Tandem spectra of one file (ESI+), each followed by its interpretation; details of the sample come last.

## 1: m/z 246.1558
strong (>30%): 246.1568 [C9H20N5O3+ precursor] 72.0808 [C4H10N+ loss of C5H10N4O3] 84.0808 [C5H10N+ loss of C4H10N4O3] 70.0652 [C4H8N+ loss of C5H12N4O3] 86.0964 [C5H12N+ loss of C4H8N4O3] 175.1191 [C6H15N4O2+ loss of C3H5NO]
medium (5-30%): 200.1275 129.1022 [C6H13N2O+ loss of C3H7N3O2] 116.0706 [C5H10NO2+ loss of C4H10N4O] 147.1128 [C6H15N2O2+ loss of C3H5N3O] 84.0444 [C4H6NO+ loss of C5H14N4O2] 158.0925 [C6H12N3O2+ loss of C3H8N2O] 130.0865 [C6H12NO2+ loss of C3H8N4O] 60.0559 114.0663 [C4H8N3O+ loss of C5H12N2O2] 115.0866 [C5H11N2O+ loss of C4H9N3O2] 228.1244 229.1195
Interpretation: Likely formula C9H19N5O3 ([M+H]+, ion C9H20N5O3+). Likely class: Carboxylic acids and derivatives. Eluted at 0.5 min.
Possible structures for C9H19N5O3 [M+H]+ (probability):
  alanylarginine, CC(N)C(=O)NC(CCCN=C(N)N)C(=O)O, p=14%
  Arginylalanine, CC(NC(=O)C(N)CCCNC(=N)N)C(=O)O, p=4%
  something else, p=82%

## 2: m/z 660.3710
strong (>30%): 70.0652 [C4H8N+] 86.0964 [C5H12N+] 272.1603 [C12H22N3O4+]
medium (5-30%): 169.1334 [C9H17N2O+] 419.2285 [C21H31N4O5+] 242.1498 [C11H20N3O3+] 72.0808 [C4H10N+] 131.1178 [C6H15N2O+] 120.0807 [C8H10N+] 197.1284 [C10H17N2O2+] 84.0444 [C4H6NO+] 389.2180 110.0712 [C5H8N3+] 84.0807 [C5H10N+] 136.0758 [C8H10NO+] 173.1284 [C8H17N2O2+]
weak (<5%): 225.1231 [C11H17N2O3+] 208.0966 [C11H14NO3+]
Interpretation: Likely formula C32H49N7O8 ([M+H]+, ion C32H50N7O8+). Likely class: Polypeptides. Eluted at 2.3 min.
Possible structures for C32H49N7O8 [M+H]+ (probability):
  CC(C)CC(N)C(=O)NC(CCC(N)=O)C(=O)NC(Cc1ccccc1)C(=O)N1CCCC1C(=O)NC(C(=O)NCC(=O)O)C(C)C (in silico), p=15%
  something else, p=85%

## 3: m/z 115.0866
strong (>30%): 70.0652 [C4H8N+ loss of CH3NO] 87.0441
medium (5-30%): 59.0494 [C3H7O+ loss of C2H4N2] 115.0867 [C5H11N2O+ precursor] 98.0237 97.0761 [C5H9N2+ loss of H2O] 73.0397 [C2H5N2O+ loss of C3H6]
Interpretation: Composition C5H11N2O+; not identified further. Likely class: Carboxylic acids and derivatives. Possibly formed in the source. Eluted at 1.4 min.

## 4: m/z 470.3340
strong (>30%): 70.0652 [C4H8N+] 86.0964 [C5H12N+] 244.1656 [C11H22N3O3+] 470.3344 [C23H44N5O5+ precursor] 84.0808 [C5H10N+]
medium (5-30%): 129.1022 [C6H13N2O+] 147.1128 [C6H15N2O2+] 130.0863 [C6H12NO2+] 110.0713 [C5H8N3+] 226.1550 [C11H20N3O2+] 72.0808 [C4H10N+] 199.1805 [C11H23N2O+] 84.0444 [C4H6NO+]
Interpretation: Composition C23H44N5O5+; not identified further. Likely class: Polypeptides. Eluted at 2.1 min.

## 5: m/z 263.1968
strong (>30%): 86.0964 [C5H12N+ loss of C7H15NO4] 132.1020 [C6H14NO2+ loss of C6H13NO2]
medium (5-30%): 104.1070 [C5H14NO+ loss of C7H13NO3] 132.0768 84.0444 [C4H6NO+ loss of C8H21NO3] 70.0652 [C4H8N+ loss of C8H19NO4] 118.0863 [C5H12NO2+ loss of C7H15NO2] 84.0808 [C5H10N+ loss of C7H17NO4] 74.0601 [C3H8NO+ loss of C9H19NO3]
weak (<5%): 162.0764 [C6H12NO4+ loss of C6H15N] 90.0550 [C3H8NO2+ loss of C9H19NO2] 116.0707 [C5H10NO2+ loss of C7H17NO2]
Interpretation: Composition C12H27N2O4+; not identified further. Likely class: Carboxylic acids and derivatives. Eluted at 0.4 min.

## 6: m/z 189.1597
strong (>30%): 84.0808 [C5H10N+ loss of C4H11NO2] 72.0808 130.0863 [C6H12NO2+ loss of C3H9N]
medium (5-30%): 189.1600 [C9H21N2O2+ precursor] 70.0652 126.0913 60.0810 [C3H10N+ loss of C6H11NO2] 116.0706 74.0713 86.0964 [C5H12N+ loss of C4H9NO2] 118.0862
Interpretation: Formula C9H20N2O2, ion [M+H]+. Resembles Nepsilon,nepsilon,nepsilon-trimethyllysine (C[N+](C)(C)CCCCC(N)C(=O)[O-]) but not peak for peak; possibly an isomer. Compound class: Organic acids and derivatives > Carboxylic acids and derivatives. Eluted at 0.3 min.

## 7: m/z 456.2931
strong (>30%): 70.0652 [C4H8N+] 456.2928 [C20H38N7O5+ precursor]
medium (5-30%): 86.0964 [C5H12N+] 141.1022 [C7H13N2O+] 169.0972 [C8H13N2O2+] 175.1190 [C6H15N4O2+] 110.0713 [C5H8N3+] 116.0706 [C5H10NO2+] 157.1335 [C8H17N2O+] 127.0866 [C6H11N2O+] 158.0925 [C6H12N3O2+] 60.0559
weak (<5%): 84.0808 [C5H10N+] 115.0867 [C5H11N2O+]
Interpretation: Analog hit: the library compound | CCC(C)C(N)C(=O)N1CCCC1C(=O)NC(CCCN=C(N)N)C(=O)O | [M+H]+ | delta +71.0371 | +C3H5NO. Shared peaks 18, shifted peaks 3. Likely C20H37N7O5, observed as [M+H]+. Treat the relationship as a lead only. Eluted at 0.7 min.

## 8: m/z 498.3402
strong (>30%): 70.0652 [C4H8N+] 498.3398 [C23H44N7O5+ precursor] 86.0964 [C5H12N+]
medium (5-30%): 175.1189 [C6H15N4O2+] 255.1451 [C11H19N4O3+] 140.0818 [C6H10N3O+] 272.1716 [C11H22N5O3+] 158.0924 [C6H12N3O2+] 199.1805 [C11H23N2O+] 115.0865 [C5H11N2O+] 116.0706 [C5H10NO2+] 112.0869 [C5H10N3+] 60.0559 69.0700 [C5H9+]
weak (<5%): 84.0808 [C5H10N+]
Interpretation: Composition C23H44N7O5+; not identified further. Likely class: Polypeptides. Eluted at 2.1 min.

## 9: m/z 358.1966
strong (>30%): 70.0653 [C4H8N+] 86.0965 [C5H12N+]
medium (5-30%): 245.1135 [C10H17N2O5+ loss of C6H11NO] 84.0809 [C5H10N+] 84.0445 [C4H6NO+] 116.0707 [C5H10NO2+] 129.1023 [C6H13N2O+] 72.0809 [C4H10N+] 358.1960 [C16H28N3O6+ precursor] 110.0714 [C5H8N3+] 132.1020 [C6H14NO2+] 243.1337 [C11H19N2O4+ loss of C5H9NO2] 102.0551 [C4H8NO2+]
weak (<5%): 83.0604 [C4H7N2+]
Interpretation: Likely formula C16H27N3O6 ([M+H]+, ion C16H28N3O6+). Likely class: Carboxylic acids and derivatives. Eluted at 1.7 min.
Possible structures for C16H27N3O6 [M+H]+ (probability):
  Pro-Glu-Ile, CCC(C)C(NC(=O)C(CCC(=O)O)NC(=O)C1CCCN1)C(=O)O, p=12%
  Glu-Ile-Pro, CCC(C)C(NC(=O)C(N)CCC(=O)O)C(=O)N1CCCC1C(=O)O, p=3%
  something else, p=85%

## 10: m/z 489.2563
strong (>30%): 86.0964 [C5H12N+] 70.0652 [C4H8N+]
medium (5-30%): 243.1340 [C11H19N2O4+] 84.0444 [C4H6NO+] 72.0808 [C4H10N+] 102.0550 [C4H8NO2+] 229.1184 [C10H17N2O4+] 120.0808 [C8H10N+] 358.1603 [C15H24N3O7+ loss of C6H13NO2] 132.1020 [C6H14NO2+] 110.0713 [C5H8N3+] 215.1391 [C10H19N2O3+] 201.1235 [C9H17N2O3+] 84.0808 [C5H10N+] 261.1442 [C11H21N2O5+] 197.1286 [C10H17N2O2+] 247.1295 [C10H19N2O5+] 183.1130 [C9H15N2O2+]
Interpretation: Likely formula C21H36N4O9 ([M+H]+, ion C21H37N4O9+). Likely class: Polypeptides. Eluted at 2.2 min.

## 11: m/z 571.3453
strong (>30%): 70.0652 [C4H8N+] 72.0808 [C4H10N+] 571.3450 [C26H47N6O8+ precursor] 244.1656 [C11H22N3O3+] 84.0808 [C5H10N+]
medium (5-30%): 171.1492 [C9H19N2O+] 129.1022 [C6H13N2O+] 130.0863 [C6H12NO2+] 147.1128 [C6H15N2O2+] 355.1974 [C16H27N4O5+] 84.0444 [C4H6NO+] 181.0972 [C9H13N2O2+] 199.1441 [C10H19N2O2+] 110.0713 [C5H8N3+] 226.1549 [C11H20N3O2+]
weak (<5%): 55.0546 [C4H7+] 102.0551 [C4H8NO2+] 373.2082 [C16H29N4O6+ loss of C10H18N2O2]
Interpretation: Likely formula C26H46N6O8 ([M+H]+, ion C26H47N6O8+). Likely class: Carboxylic acids and derivatives. Eluted at 0.8 min.
Possible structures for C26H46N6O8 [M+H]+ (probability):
  CC(C)C(N)C(=O)NC(C(=O)NC(CCC(=O)O)C(=O)N1CCCC1C(=O)NC(CCCCN)C(=O)O)C(C)C (in silico), p=20%
  something else, p=80%

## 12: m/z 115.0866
strong (>30%): 70.0652 [C4H8N+ loss of CH3NO]
medium (5-30%): 115.0867 [C5H11N2O+ precursor] 87.0441 59.0494 [C3H7O+ loss of C2H4N2] 97.0761 [C5H9N2+ loss of H2O]
Interpretation: Composition C5H11N2O+; not identified further. Likely class: Carboxylic acids and derivatives. Possibly formed in the source. Eluted at 0.7 min.

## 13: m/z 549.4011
strong (>30%): 549.4015 [C30H53N4O5+ precursor] 70.0652 [C4H8N+]
medium (5-30%): 175.1192 [C6H15N4O2+] 158.0924 [C6H12N3O2+] 86.0964 [C5H12N+] 72.0808 [C4H10N+] 116.0706 [C5H10NO2+] 112.0869 [C5H10N3+] 60.0559 120.0809 [C8H10N+] 84.0808 [C5H10N+] 115.0866 [C5H11N2O+]
weak (<5%): 110.0714 [C5H8N3+] 531.3916 [C30H51N4O4+ loss of H2O] 107.0856 [C8H11+] 496.3542 [C30H46N3O3+ loss of 2 H2O + NH3] 81.0698 [C6H9+] 130.0974 [C5H12N3O+]
Interpretation: Likely formula C30H52N4O5 ([M+H]+, ion C30H53N4O5+). Likely class: Steroids and steroid derivatives. Eluted at 2.6 min.

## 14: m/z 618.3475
strong (>30%): 70.0652 [C4H8N+] 86.0965 [C5H12N+] 203.2232 [C10H27N4+] 129.1387 [C7H17N2+] 112.1121 [C7H14N+]
medium (5-30%): 84.0808 [C5H10N+] 126.0220 263.1394 [C14H19N2O3+] 72.0808 [C4H10N+] 120.0808 [C8H10N+] 84.0444 [C4H6NO+] 129.1023 [C6H13N2O+] 204.2267 279.1341 [C14H19N2O4+] 229.1548 [C11H21N2O3+] 110.0713 [C5H8N3+] 102.0551 [C4H8NO2+] 215.1390 [C10H19N2O3+]
Interpretation: Likely formula C31H47N5O8 ([M+H]+, ion C31H48N5O8+). Likely class: Polypeptides. Eluted at 2.4 min.
Possible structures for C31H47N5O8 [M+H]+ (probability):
  CCC(C)C(NC(=O)C(N)CCC(=O)O)C(=O)NC(CC(C)C)C(=O)N1CCCC1C(=O)NC(Cc1ccccc1)C(=O)O (in silico), p=8%
  CCC(C)C(NC(=O)C(N)CCC(=O)O)C(=O)NC(C(=O)N1CCCC1C(=O)NC(Cc1ccccc1)C(=O)O)C(C)CC (in silico), p=6%
  something else, p=86%

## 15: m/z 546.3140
strong (>30%): 86.0964 [C5H12N+] 145.0972 [C6H13N2O2+] 70.0652 [C4H8N+] 173.0921 [C7H13N2O3+] 302.1345 [C12H20N3O6+] 72.0808 [C4H10N+] 84.0444 [C4H6NO+]
medium (5-30%): 102.0550 [C4H8NO2+] 74.0600 [C3H8NO+] 101.0710 [C4H9N2O+] 215.1391 [C10H19N2O3+] 110.0713 [C5H8N3+] 415.2199 132.1019 [C6H14NO2+] 197.1286 [C10H17N2O2+] 84.0808 [C5H10N+] 56.0498 [C3H6N+] 243.1339 [C11H19N2O4+]
Interpretation: Likely formula C24H43N5O9 ([M+H]+, ion C24H44N5O9+). Likely class: Carboxylic acids and derivatives. Eluted at 2.3 min.

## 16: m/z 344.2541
strong (>30%): 86.0965 [C5H12N+] 72.0809 [C4H10N+] 185.1650 [C10H21N2O+ loss of C7H13NO3]
medium (5-30%): 213.1599 [C11H21N2O2+ loss of C6H13NO2] 70.0652 [C4H8N+]
weak (<5%): 199.1807 [C11H23N2O+ loss of C6H11NO3] 69.0700 [C5H9+]
Interpretation: Composition C17H34N3O4+; not identified further. Likely class: Polypeptides. Eluted at 2.6 min.

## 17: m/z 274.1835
strong (>30%): 137.1326 [C10H17+ loss of C4H11NO2S] 81.0699 [C6H9+ loss of C8H19NO2S] 95.0856 [C7H11+ loss of C7H17NO2S] 179.1432 [C12H19O+ loss of C2H9NOS] 161.1325 [C12H17+ loss of C2H11NO2S] 257.1572 [C14H25O2S+ loss of NH3] 121.0285 67.0544 [C5H7+]
medium (5-30%): 119.0856 [C9H11+ loss of C5H17NO2S] 69.0700 [C5H9+] 228.0478 274.1857 [C14H28NO2S+ precursor] 105.0700 [C8H9+ loss of C6H19NO2S] 55.0546 [C4H7+] 135.1170 [C10H15+ loss of C4H13NO2S] 167.0341 93.0700 [C7H9+ loss of C7H19NO2S] 86.0964 [C5H12N+ loss of C9H16O2S]
Interpretation: Composition C14H28NO2S+; not identified further. Eluted at 2.6 min.

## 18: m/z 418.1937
strong (>30%): 86.0964 [C5H12N+] 230.0773 [C8H12N3O5+ loss of C8H16N2O3] 132.1020 [C6H14NO2+]
medium (5-30%): 88.0393 [C3H6NO2+] 60.0447 [C2H6NO+] 72.0808 [C4H10N+] 87.0553 [C3H7N2O+] 202.0823 [C7H12N3O4+] 70.0652 [C4H8N+] 84.0445 [C4H6NO+] 84.0808 [C5H10N+] 74.0601 [C3H8NO+] 70.0288 [C3H4NO+] 216.0980 [C8H14N3O4+] 98.0237 [C4H4NO2+] 101.0710 [C4H9N2O+] 110.0712 [C5H8N3+] 143.1179 [C7H15N2O+]
Interpretation: Likely formula C16H27N5O8 ([M+H]+, ion C16H28N5O8+). Likely class: Polypeptides. Eluted at 1.6 min.
Possible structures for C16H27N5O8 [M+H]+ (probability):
  CC(C)CC(NC(=O)CNC(=O)C(CC(=O)O)NC(=O)C(N)CC(N)=O)C(=O)O (in silico), p=15%
  CCC(C)C(NC(=O)CNC(=O)C(CC(=O)O)NC(=O)C(N)CC(N)=O)C(=O)O (in silico), p=5%
  something else, p=80%

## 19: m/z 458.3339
strong (>30%): 86.0964 [C5H12N+] 72.0808 [C4H10N+] 70.0652 [C4H8N+] 84.0808 [C5H10N+]
medium (5-30%): 129.1022 [C6H13N2O+] 147.1128 [C6H15N2O2+] 130.0864 [C6H12NO2+] 185.1649 [C10H21N2O+] 116.0706 [C5H10NO2+] 246.1812 [C11H24N3O3+] 213.1598 [C11H21N2O2+] 171.1491 [C9H19N2O+] 175.1190 [C6H15N4O2+] 84.0445 [C4H6NO+] 127.0866 [C6H11N2O+] 158.0925 [C6H12N3O2+] 55.0546 [C4H7+] 110.0713 [C5H8N3+]
Interpretation: Likely formula C22H43N5O5 ([M+H]+, ion C22H44N5O5+). Likely class: Polypeptides. Eluted at 2.0 min.
Possible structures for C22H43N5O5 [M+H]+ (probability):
  CC(C)CC(NC(=O)C(NC(=O)C(N)C(C)C)C(C)C)C(=O)NC(CCCCN)C(=O)O (in silico), p=8%
  CCC(C)C(NC(=O)C(NC(=O)C(N)C(C)C)C(C)C)C(=O)NC(CCCCN)C(=O)O (in silico), p=3%
  something else, p=89%

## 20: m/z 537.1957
strong (>30%): 280.0919 [C8H20NNaO6P+] 104.1070 [C5H14NO+] 221.0185
medium (5-30%): 86.0964 [C5H12N+]
weak (<5%): 537.1949 [C16H40N2NaO12P2+ precursor]
Interpretation: Composition C16H40N2NaO12P2+; not identified further. Likely class: Glycerophospholipids. Eluted at 0.3 min.

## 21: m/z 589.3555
strong (>30%): 72.0809 [C4H10N+] 589.3575 [C26H49N6O9+ precursor] 84.0808 [C5H10N+] 159.1129 [C7H15N2O2+]
medium (5-30%): 114.0914 [C6H12NO+] 85.0648 [C5H9O+] 187.1078 [C8H15N2O3+] 87.0553 [C3H7N2O+] 129.1023 [C6H13N2O+] 60.0447 [C2H6NO+] 86.0964 [C5H12N+] 67.0544 [C5H7+] 112.0506 [C4H6N3O+] 102.0915 [C5H12NO+] 70.0652 [C4H8N+] 55.0546 [C4H7+] 110.0713 [C5H8N3+] 490.2875 [C21H40N5O8+ loss of C5H9NO]
Interpretation: Composition C26H49N6O9+; not identified further. This ion alone may not settle the call. Eluted at 0.9 min.

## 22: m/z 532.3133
strong (>30%): 70.0652 [C4H8N+] 120.0808 [C8H10N+] 86.0964 [C5H12N+] 215.1390 [C10H19N2O3+]
medium (5-30%): 229.1547 [C11H21N2O3+] 72.0808 [C4H10N+] 159.0916 [C10H11N2+] 263.1391 [C14H19N2O3+] 84.0808 [C5H10N+] 129.1022 [C6H13N2O+] 143.1179 [C7H15N2O+] 84.0444 [C4H6NO+] 362.2071 [C19H28N3O4+ loss of C8H14N2O2] 110.0713 [C5H8N3+]
weak (<5%): 132.0809 [C9H10N+]
Interpretation: Likely formula C27H41N5O6 ([M+H]+, ion C27H42N5O6+). Likely class: Polypeptides. Eluted at 2.4 min.
Possible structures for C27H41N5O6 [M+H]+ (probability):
  CCC(C)C(NC(=O)CN)C(=O)NC(Cc1ccccc1)C(=O)N1CCCC1C(=O)NC(C(=O)O)C(C)C (in silico), p=18%
  something else, p=82%

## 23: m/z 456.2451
strong (>30%): 70.0652 [C4H8N+] 127.0866 [C6H11N2O+] 155.0815 [C7H11N2O2+]
medium (5-30%): 351.2025 [C17H27N4O4+ loss of C3H7NO3] 323.2077 [C16H27N4O3+ loss of C4H7NO4] 252.1341 [C12H18N3O3+] 456.2445 [C20H34N5O7+ precursor] 169.1338 [C9H17N2O+] 302.1708 [C13H24N3O5+ loss of C7H10N2O2]
weak (<5%): 84.0808 [C5H10N+] 86.0964 [C5H12N+]
Interpretation: Likely formula C20H33N5O7 ([M+H]+, ion C20H34N5O7+). Likely class: Polypeptides. Eluted at 1.7 min.
Possible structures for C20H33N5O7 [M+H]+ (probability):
  CC(C)C(NC(=O)C1CCCN1C(=O)C1CCCN1C(=O)CN)C(=O)NC(CO)C(=O)O (in silico), p=22%
  something else, p=78%

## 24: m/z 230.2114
strong (>30%): 69.0700 [C5H9+ loss of C8H19NO2] 70.0653 177.1639 [C13H21+ loss of 2 H2O + NH3] 55.0546 [C4H7+ loss of C9H21NO2] 86.0964 195.1746 [C13H23O+ loss of H2O + NH3] 83.0855 [C6H11+ loss of C7H17NO2] 97.1012 [C7H13+ loss of C6H15NO2] 95.0856 [C7H11+ loss of C6H17NO2] 72.0808 81.0700 [C6H9+ loss of C7H19NO2] 121.1011 [C9H13+ loss of C4H15NO2] 71.0686 212.2005 [C13H26NO+ loss of H2O] 57.0702 [C4H9+ loss of C9H19NO2] 78.0370 107.0856 [C8H11+ loss of C5H17NO2]
medium (5-30%): 135.1165 [C10H15+ loss of C3H13NO2]
Interpretation: Composition C13H28NO2+; not identified further. Eluted at 2.6 min.

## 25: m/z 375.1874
strong (>30%): 86.0964 [C5H12N+] 72.0809 [C4H10N+] 84.0444 [C4H6NO+]
medium (5-30%): 84.0808 [C5H10N+] 132.1020 [C6H14NO2+] 244.0927 [C9H14N3O5+ loss of C6H13NO2] 129.1022 [C6H13N2O+] 70.0652 [C4H8N+] 102.0550 [C4H8NO2+] 101.0710 [C4H9N2O+] 143.1181 [C7H15N2O+] 189.1235 [C8H17N2O3+ loss of C7H10N2O4] 87.0554 [C3H7N2O+] 88.0393 [C3H6NO2+] 74.0601 [C3H8NO+] 357.1742 226.0824 [C9H12N3O4+ loss of C6H15NO3] 201.1237 [C9H17N2O3+ loss of C6H10N2O4]
Interpretation: Likely formula C15H26N4O7 ([M+H]+, ion C15H27N4O7+). Eluted at 1.5 min.

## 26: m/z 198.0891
strong (>30%): 139.0155 [C3H8O4P+ loss of C3H9N] 198.0888 [C6H17NO4P+ precursor] 86.0964 [C5H12N+ loss of CH5O4P]
medium (5-30%): 112.9998 [CH6O4P+ loss of C5H11N] 60.0811 [C3H10N+ loss of C3H7O4P] 71.0730 184.0734 153.0632 138.0527
Interpretation: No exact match. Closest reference: Phosphocholine, C[N+](C)(C)CCOP(=O)([O-])O ([M+H]+ 184.0733), shifted by +14.0157 (+CH2). 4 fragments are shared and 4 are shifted. Likely C6H16NO4P, observed as [M+H]+. Likely change: one more CH2 (methylated form or homolog). The scaffold is a hypothesis. Eluted at 0.3 min.

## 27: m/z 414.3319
strong (>30%): 84.0808 [C5H10N+] 414.3334 [C22H44N3O4+ precursor] 129.1022 [C6H13N2O+] 130.0863 [C6H12NO2+]
medium (5-30%): 147.1128 [C6H15N2O2+] 204.1344 [C8H18N3O3+]
weak (<5%): 57.0702 [C4H9+]
Interpretation: Likely formula C22H43N3O4 ([M+H]+, ion C22H44N3O4+). Likely class: Carboxylic acids and derivatives. Eluted at 2.7 min.
Possible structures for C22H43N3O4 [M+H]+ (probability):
  CCCCCCCCCCCCCC(=O)NCC(=O)NC(CCCCN)C(=O)O (in silico), p=22%
  something else, p=78%

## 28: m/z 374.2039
strong (>30%): 86.0964 [C5H12N+] 72.0808 [C4H10N+] 132.1019 [C6H14NO2+] 101.0710 [C4H9N2O+]
medium (5-30%): 84.0808 [C5H10N+] 246.1449 [C10H20N3O4+ loss of C5H8N2O2] 70.0652 [C4H8N+] 129.0658 [C5H9N2O2+] 189.1235 [C8H17N2O3+ loss of C7H11N3O3] 243.1089 [C9H15N4O4+ loss of C6H13NO2] 110.0713 [C5H8N3+] 356.1929 [C15H26N5O5+ loss of H2O] 143.1179 [C7H15N2O+] 84.0444 [C4H6NO+] 129.1022 [C6H13N2O+] 87.0553 [C3H7N2O+] 186.0874 [C7H12N3O3+ loss of C8H16N2O3] 112.0506 [C4H6N3O+]
Interpretation: Likely formula C15H27N5O6 ([M+H]+, ion C15H28N5O6+). Likely class: Polypeptides. Eluted at 2.0 min.

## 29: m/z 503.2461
strong (>30%): 86.0965 [C5H12N+] 84.0808 [C5H10N+] 84.0444 [C4H6NO+] 72.0809 [C4H10N+] 70.0652 [C4H8N+] 81.0336 [C5H5O+] 110.0714 [C5H8N3+] 102.0551 [C4H8NO2+]
medium (5-30%): 129.1024 [C6H13N2O+] 120.0809 [C8H10N+] 101.0711 [C4H9N2O+] 87.0553 [C3H7N2O+] 187.0716 [C7H11N2O4+] 115.0504 [C4H7N2O2+] 83.0603 [C4H7N2+] 244.0926 [C9H14N3O5+] 141.0658 [C6H9N2O2+] 315.1316 [C14H21NO7+•]
Interpretation: Composition C20H35N6O9+; not identified further. This ion alone may not settle the call. Eluted at 1.2 min.

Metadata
Organism: Mus musculus
Instrument: Q Exactive
Run details: setting: duodenum; method: C8 reverse phase, positive mode, Q Exactive ddMS2; health: Chagas disease; treatment: Trypanosoma cruzi infection; material: small intestine tissue; time: 89 days post infection; distance from anus: 50 cm
Data set: Mice GIMap Small-Intestine Positive
